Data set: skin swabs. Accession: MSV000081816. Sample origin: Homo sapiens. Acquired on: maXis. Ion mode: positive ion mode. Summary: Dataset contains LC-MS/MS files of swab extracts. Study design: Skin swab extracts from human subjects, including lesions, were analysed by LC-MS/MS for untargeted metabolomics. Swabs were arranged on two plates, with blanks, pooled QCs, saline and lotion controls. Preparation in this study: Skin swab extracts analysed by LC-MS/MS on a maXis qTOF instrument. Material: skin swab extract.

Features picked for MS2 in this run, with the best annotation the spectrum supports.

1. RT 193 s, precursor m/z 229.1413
**very strong, above 60% of base peak** 229.1443 [C12H21O4+ (precursor)]
**strong, 25-60%** 211.1338 [C12H19O3+ (loss of H2O)]
**medium, 5-25%** 165.1291 [C11H17O+ (loss of CH2O2 + H2O)] 151.1134 [C10H15O+ (loss of C2H6O3)]
**weak, below 5%** 99.0455 [C5H7O2+] 193.1232 [C12H17O2+ (loss of 2 H2O)] 169.1219 [C10H17O2+ (loss of C2H4O2)] 133.1033 212.1386 113.0992 127.0402 [C6H7O3+] 194.1246 157.0887 109.1002 [C8H13+] 123.1172 [C9H15+] 210.0990 81.0351 [C5H5O+] 107.0871 [C8H11+]
Result: Tentative composition C12H21O4+.

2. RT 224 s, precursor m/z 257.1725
**very strong, above 60% of base peak** 221.1543 [C14H21O2+ (loss of 2 H2O)] 239.1640 [C14H23O3+ (loss of H2O)]
**strong, 25-60%** 193.1586 [C13H21O+ (loss of CH2O2 + H2O)] 257.1746 [C14H25O4+ (precursor)]
**medium, 5-25%** 113.0971 [C7H13O+] 240.1704 129.0562 [C6H9O3+] 125.0620 222.1571 197.1525 [C12H21O2+ (loss of C2H4O2)] 161.1334 [C12H17+ (loss of C2H8O4)]
**weak, below 5%** 194.1615 99.0825 113.0577 [C6H9O2+]
Result: Ion formula C14H25O4+; adduct and structure open.

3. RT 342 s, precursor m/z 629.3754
**very strong, above 60% of base peak** 315.1950 [C20H27O3+]
**medium, 5-25%** 187.1124 [C13H15O+] 316.1999 319.2274 [C20H31O3+]
Result: Ion formula C40H53O6+; adduct and structure open. Class: Prenol lipids.

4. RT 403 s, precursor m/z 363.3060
**very strong, above 60% of base peak** 363.3112 [C20H43O5+ (precursor)]
**strong, 25-60%** 195.1225 [C8H19O5+] 133.0869
**medium, 5-25%** 89.0623 177.1144 257.2452 [C16H33O2+]
**weak, below 5%** 195.1540 99.1171 [C7H15+] 151.0926 196.1324 134.0972 148.0993 298.8660 321.2325 169.1960 [C12H25+] 113.1329 [C8H17+] 171.2055 275.2565 [C16H35O3+ (loss of C4H8O2)]
Result: Ion C20H43O5+, likely [M+H]+ of C20H42O5; structure open. Class: Organooxygen compounds.
Structure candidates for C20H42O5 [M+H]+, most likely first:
- 3,6,9,12-Tetraoxatetracosan-1-ol, CCCCCCCCCCCCOCCOCCOCCOCCO, p=30%
- 2-[2-[2-[2-(9-methylundecoxy)ethoxy]ethoxy]ethoxy]ethanol, CCC(C)CCCCCCCCOCCOCCOCCOCCO, p=3%
- not listed, p=67%
